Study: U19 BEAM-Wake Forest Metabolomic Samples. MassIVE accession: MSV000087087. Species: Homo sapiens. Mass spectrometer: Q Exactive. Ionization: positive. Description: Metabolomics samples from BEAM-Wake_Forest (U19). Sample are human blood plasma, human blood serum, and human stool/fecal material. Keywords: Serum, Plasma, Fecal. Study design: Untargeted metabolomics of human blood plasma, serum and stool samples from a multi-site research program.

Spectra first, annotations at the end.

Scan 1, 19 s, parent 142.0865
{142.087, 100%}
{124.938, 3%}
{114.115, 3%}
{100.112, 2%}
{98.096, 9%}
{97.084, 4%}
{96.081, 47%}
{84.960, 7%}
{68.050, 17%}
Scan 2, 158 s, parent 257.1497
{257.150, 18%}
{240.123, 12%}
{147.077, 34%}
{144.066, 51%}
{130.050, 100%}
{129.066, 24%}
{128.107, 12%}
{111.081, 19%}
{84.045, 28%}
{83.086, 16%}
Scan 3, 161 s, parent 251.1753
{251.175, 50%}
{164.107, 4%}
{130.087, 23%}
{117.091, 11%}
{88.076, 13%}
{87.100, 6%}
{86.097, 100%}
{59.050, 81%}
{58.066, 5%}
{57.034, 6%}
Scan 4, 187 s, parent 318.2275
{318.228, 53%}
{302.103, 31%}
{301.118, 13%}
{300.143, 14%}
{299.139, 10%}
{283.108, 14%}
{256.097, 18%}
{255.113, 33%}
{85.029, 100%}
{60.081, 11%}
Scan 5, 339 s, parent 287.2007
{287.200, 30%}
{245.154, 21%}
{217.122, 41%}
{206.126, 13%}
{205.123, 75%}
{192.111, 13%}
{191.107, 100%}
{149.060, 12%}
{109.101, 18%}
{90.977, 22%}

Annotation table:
1 (142.0865): Tentative composition C7H12NO2+. Class: Carboxylic acids and derivatives. Possibly formed in the source.
Peak formulas, by exact mass: 68.050 = C4H6N+ (loss of C3H6O2); 96.081 = C6H10N+ (loss of CH2O2); 98.096 = C6H12N+ (loss of CO2); 142.087 = C7H12NO2+ precursor
2 (257.1497): [M+H]+ of C12H20N2O4; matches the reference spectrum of CCCCC=CC(=O)NC(CCC(N)=O)C(=O)O.
Peak formulas, by exact mass: 83.086 = C6H11+; 84.045 = C4H6NO+; 111.081 = C7H11O+; 128.107 = C7H14NO+; 129.066 = C5H9N2O2+; 130.050 = C5H8NO3+; 147.077 = C5H11N2O3+; 240.123 = C12H18NO4+ (loss of NH3); 257.150 = C12H21N2O4+ precursor
3 (251.1753): Composition C14H23N2O2+; not identified further.
Ranked candidates for C14H22N2O2 [M+H]+: Lidocaine-N-Oxide, CC[N+]([O-])(CC)CC(=O)Nc1c(C)cccc1C (0.12); other (0.88)
Peak formulas, by exact mass: 57.034 = C3H5O+; 58.066 = C3H8N+; 59.050 = C3H7O+; 86.097 = C5H12N+; 88.076 = C4H10NO+; 117.091 = C6H13O2+; 130.087 = C6H12NO2+; 164.107 = C10H14NO+ (loss of C4H9NO); 251.175 = C14H23N2O2+ precursor
4 (318.2275): CAR 9:0;O, C16H31NO5, [M+H]+; acylcarnitine by its class-specific fragments.
Peak formulas, by exact mass: 60.081 = C3H10N+; 85.029 = C4H5O2+; 318.228 = C16H32NO5+ precursor
5 (287.2007): Composition C19H27O2+; not identified further.
Peak formulas, by exact mass: 109.101 = C8H13+; 149.060 = C9H9O2+; 191.107 = C12H15O2+ (loss of C7H12); 205.123 = C13H17O2+ (loss of C6H10); 217.122 = C14H17O2+ (loss of C5H10); 245.154 = C16H21O2+ (loss of C3H6); 287.200 = C19H27O2+ precursor
